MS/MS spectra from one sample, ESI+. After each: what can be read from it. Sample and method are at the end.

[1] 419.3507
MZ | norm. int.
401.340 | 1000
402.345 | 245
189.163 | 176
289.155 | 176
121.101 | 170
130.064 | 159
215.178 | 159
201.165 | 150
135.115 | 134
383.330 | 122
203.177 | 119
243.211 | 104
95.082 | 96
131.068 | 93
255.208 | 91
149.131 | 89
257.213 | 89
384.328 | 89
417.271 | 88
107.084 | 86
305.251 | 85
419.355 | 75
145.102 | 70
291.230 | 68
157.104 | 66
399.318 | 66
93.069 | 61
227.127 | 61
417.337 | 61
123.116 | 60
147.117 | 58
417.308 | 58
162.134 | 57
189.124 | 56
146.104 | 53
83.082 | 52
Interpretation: Composition C27H47O3+; not identified further. Class: Steroids and steroid derivatives. RT = 284 s.
Structure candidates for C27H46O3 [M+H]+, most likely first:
20,22-dihydroxycholesterol, CC(C)CCC(O)C(C)(O)C1CCC2C3CC=C4CC(O)CCC4(C)C3CCC21C (0.25)
CC(C)CCCC(C)C1CCC2C3CCC4(O)C(O)C(=O)CCC4(C)C3CCC12C (0.06)
3beta-Hydroxy-5beta-cholestan-26-oic acid, CC(CCCC(C)C1CCC2C3CCC4CC(O)CCC4(C)C3CCC12C)C(=O)O (0.05)
cholestan-6-oxo-3,5-diol (LMST01010126), CC(C)CCCC(C)C1CCC2C3CC(=O)C4(O)CC(O)CCC4(C)C3CCC12C (0.05)
not listed (0.59)
Peaks:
93.069 = C7H9+
121.101 = C9H13+
123.116 = C9H15+
147.117 = C11H15+
149.131 = C11H17+
189.163 = C14H21+
215.178 = C16H23+
291.230 = C19H31O2+
383.330 = C27H43O+
401.340 = C27H45O2+

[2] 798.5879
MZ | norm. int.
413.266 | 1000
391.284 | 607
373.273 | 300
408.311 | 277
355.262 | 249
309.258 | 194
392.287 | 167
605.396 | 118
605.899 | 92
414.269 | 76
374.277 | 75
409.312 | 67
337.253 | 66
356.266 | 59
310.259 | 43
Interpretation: Composition C48H80NO8+; not identified further. This ion alone may not settle the call. RT = 298 s.
Peaks:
355.262 = C24H35O2+
373.273 = C24H37O3+
391.284 = C27H37NO+•
413.266 = C26H37O4+

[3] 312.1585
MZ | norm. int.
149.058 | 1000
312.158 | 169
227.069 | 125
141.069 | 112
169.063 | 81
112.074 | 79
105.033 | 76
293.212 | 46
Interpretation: Composition C19H22NO3+; not identified further. RT = 322 s.
Peaks:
105.033 = C7H5O+
112.074 = C6H10NO+
141.069 = C11H9+
149.058 = C9H9O2+
227.069 = C14H11O3+
312.158 = C19H22NO3+ precursor

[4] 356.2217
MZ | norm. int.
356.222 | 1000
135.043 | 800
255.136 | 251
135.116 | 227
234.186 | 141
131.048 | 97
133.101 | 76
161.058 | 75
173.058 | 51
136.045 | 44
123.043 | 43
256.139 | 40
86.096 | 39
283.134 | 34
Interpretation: Composition C22H30NO3+; not identified further. Class: Benzodioxoles. RT = 367 s.
Peaks:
86.096 = C5H12N+
123.043 = C7H7O2+
131.048 = C9H7O+
133.101 = C10H13+
135.043 = C8H7O2+
135.116 = C10H15+
173.058 = C11H9O2+
255.136 = C17H19O2+
356.222 = C22H30NO3+ precursor

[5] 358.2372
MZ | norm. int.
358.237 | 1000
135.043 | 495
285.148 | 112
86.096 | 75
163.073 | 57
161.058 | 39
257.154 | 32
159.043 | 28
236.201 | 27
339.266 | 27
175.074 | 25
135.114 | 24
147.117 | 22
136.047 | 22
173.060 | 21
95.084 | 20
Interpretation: Ion C22H32NO3+, likely [M+H]+ of C22H31NO3; structure open. RT = 377 s.
Structure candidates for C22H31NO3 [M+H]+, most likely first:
CC(C)CNC(=O)C=CCCCCCCC=Cc1ccc2c(c1)OCO2 (0.44)
11-(1,3-benzodioxol-5-yl)-N-butan-2-ylundeca-2,10-dienamide, CCC(C)NC(=O)C=CCCCCCCC=Cc1ccc2c(c1)OCO2 (0.03)
not listed (0.53)
Peaks:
86.096 = C5H12N+
135.043 = C8H7O2+
147.117 = C11H15+
159.043 = C10H7O2+
161.058 = C10H9O2+
173.060 = C11H9O2+
175.074 = C11H11O2+
285.148 = C18H21O3+
358.237 = C22H32NO3+ precursor

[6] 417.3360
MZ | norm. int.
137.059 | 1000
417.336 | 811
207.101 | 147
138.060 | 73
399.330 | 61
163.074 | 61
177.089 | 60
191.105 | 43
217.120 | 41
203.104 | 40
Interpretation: Composition C27H45O3+; not identified further. RT = 385 s.
Peaks:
137.059 = C8H9O2+
163.074 = C10H11O2+
191.105 = C12H15O2+
207.101 = C12H15O3+
217.120 = C14H17O2+
417.336 = C27H45O3+ precursor

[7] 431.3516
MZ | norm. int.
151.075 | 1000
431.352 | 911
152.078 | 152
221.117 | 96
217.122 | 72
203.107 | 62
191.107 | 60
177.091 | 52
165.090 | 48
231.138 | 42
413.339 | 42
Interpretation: Composition C28H47O3+; not identified further. RT = 401 s.
Peaks:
151.075 = C9H11O2+
165.090 = C10H13O2+
177.091 = C11H13O2+
217.122 = C14H17O2+
221.117 = C13H17O3+
231.138 = C15H19O2+
413.339 = C28H45O2+
431.352 = C28H47O3+ precursor

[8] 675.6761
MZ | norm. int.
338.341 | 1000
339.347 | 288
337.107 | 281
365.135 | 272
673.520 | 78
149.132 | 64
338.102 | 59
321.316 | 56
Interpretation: Composition C44H87N2O2+; not identified further. RT = 501 s.
Peaks:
149.132 = C11H17+
338.341 = C22H44NO+

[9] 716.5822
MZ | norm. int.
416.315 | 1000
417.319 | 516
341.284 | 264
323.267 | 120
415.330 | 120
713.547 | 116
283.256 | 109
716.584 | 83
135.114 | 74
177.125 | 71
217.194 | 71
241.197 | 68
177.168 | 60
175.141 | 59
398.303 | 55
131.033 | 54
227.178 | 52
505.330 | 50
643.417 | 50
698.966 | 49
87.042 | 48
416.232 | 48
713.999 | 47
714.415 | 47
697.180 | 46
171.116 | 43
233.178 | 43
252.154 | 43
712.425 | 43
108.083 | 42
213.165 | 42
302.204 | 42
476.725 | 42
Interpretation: Composition C44H78NO6+; not identified further. RT = 538 s.
Peaks:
131.033 = C5H7O4+
171.116 = C13H15+
217.194 = C16H25+
227.178 = C17H23+
398.303 = C26H40NO2+
416.315 = C26H42NO3+
417.319 = C23H45O6+
716.584 = C44H78NO6+ precursor

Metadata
Source: Homo sapiens
Mass spectrometer: maXis
Run details: material: feces
Data set: Danone fermentation study
